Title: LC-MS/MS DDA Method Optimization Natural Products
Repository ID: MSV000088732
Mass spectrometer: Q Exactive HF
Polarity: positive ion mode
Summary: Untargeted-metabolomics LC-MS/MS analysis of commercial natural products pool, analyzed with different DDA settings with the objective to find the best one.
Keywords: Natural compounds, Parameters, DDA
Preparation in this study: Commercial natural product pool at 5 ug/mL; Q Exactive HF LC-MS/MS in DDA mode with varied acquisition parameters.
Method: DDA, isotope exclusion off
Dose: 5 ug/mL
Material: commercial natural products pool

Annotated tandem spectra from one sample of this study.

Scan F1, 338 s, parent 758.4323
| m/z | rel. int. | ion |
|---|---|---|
| 71.0497 | 3 |  |
| 81.0702 | 4 |  |
| 83.0497 | 29 | C5H7O+ |
| 87.0447 | 5 | C4H7O2+ |
| 88.0762 | 6 | C4H10NO+ |
| 98.0967 | 4 |  |
| 109.0651 | 100 | C7H9O+ |
| 110.0686 | 23 |  |
| 132.1018 | 4 |  |
| 160.0969 | 11 | C7H14NO3+ |
| 174.1125 | 27 | C8H16NO3+ |
| 175.1156 | 7 |  |
| 303.3228 | 8 |  |
What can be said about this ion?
Composition C38H64NO14+; not identified further.

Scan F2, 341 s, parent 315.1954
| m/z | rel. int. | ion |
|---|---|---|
| 81.0704 | 33 | C6H9+ |
| 93.0703 | 32 | C7H9+ |
| 95.0860 | 53 | C7H11+ |
| 105.0702 | 35 | C8H9+ |
| 107.0859 | 36 | C8H11+ |
| 109.1015 | 33 | C8H13+ |
| 119.0858 | 44 | C9H11+ (loss of C11H16O3) |
| 121.1013 | 55 | C9H13+ (loss of C11H14O3) |
| 133.1013 | 59 | C10H13+ (loss of C10H14O3) |
| 145.1012 | 40 | C11H13+ (loss of C9H14O3) |
| 257.1534 | 87 | C17H21O2+ (loss of C3H6O) |
| 285.1848 | 100 | C19H25O2+ (loss of CH2O) |
| 297.1850 | 66 | C20H25O2+ (loss of H2O) |
| 315.1954 | 53 | C20H27O3+ precursor |
What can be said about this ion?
Composition C20H27O3+; not identified further.

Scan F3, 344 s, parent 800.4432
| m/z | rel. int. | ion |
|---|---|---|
| 57.0343 | 5 | C3H5O+ |
| 81.0704 | 3 |  |
| 83.0497 | 25 | C5H7O+ |
| 88.0763 | 7 | C4H10NO+ |
| 98.0969 | 4 |  |
| 109.0651 | 100 | C7H9O+ |
| 116.0708 | 4 |  |
| 156.1027 | 5 | C8H14NO2+ |
| 174.1125 | 44 | C8H16NO3+ |
| 201.1120 | 5 | C10H17O4+ |
Best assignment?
Composition C40H66NO15+; not identified further.

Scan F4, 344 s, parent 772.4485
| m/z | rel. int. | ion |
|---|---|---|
| 71.0499 | 7 | C4H7O+ |
| 81.0704 | 3 | C6H9+ |
| 83.0496 | 24 | C5H7O+ |
| 88.0760 | 6 | C4H10NO+ |
| 98.0970 | 4 | C6H12N+ |
| 109.0651 | 100 | C7H9O+ |
| 116.0704 | 3 | C5H10NO2+ |
| 156.1016 | 3 | C8H14NO2+ |
| 174.1125 | 38 | C8H16NO3+ |
| 215.1273 | 5 | C11H19O4+ |
| 303.3367 | 3 |  |
Identity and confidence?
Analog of Turimycin H-5 (COC1C(O)CC(=O)OC(C)CC=CC=CC(O)C(C)CC(CC=O)C1OC1OC(C)C(OC2CC(C)(O)C(OC(=O)CC(C)C)C(C)O2)C(N(C)C)C1O); mass difference -14.0157, -CH2. So [M+H]+ of C39H65NO14. Likely change: one CH2 fewer (demethylated form or lower homolog).

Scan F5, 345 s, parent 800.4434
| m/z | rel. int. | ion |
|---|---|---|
| 57.0341 | 4 |  |
| 81.0704 | 6 | C6H9+ |
| 83.0497 | 30 | C5H7O+ |
| 84.0532 | 4 |  |
| 88.0760 | 8 | C4H10NO+ |
| 109.0652 | 100 | C7H9O+ |
| 110.0683 | 16 |  |
| 156.1017 | 3 |  |
| 174.1126 | 39 | C8H16NO3+ |
| 175.1160 | 9 |  |
| 201.1108 | 4 |  |
| 202.1154 | 3 |  |
Best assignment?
Composition C40H66NO15+; not identified further.
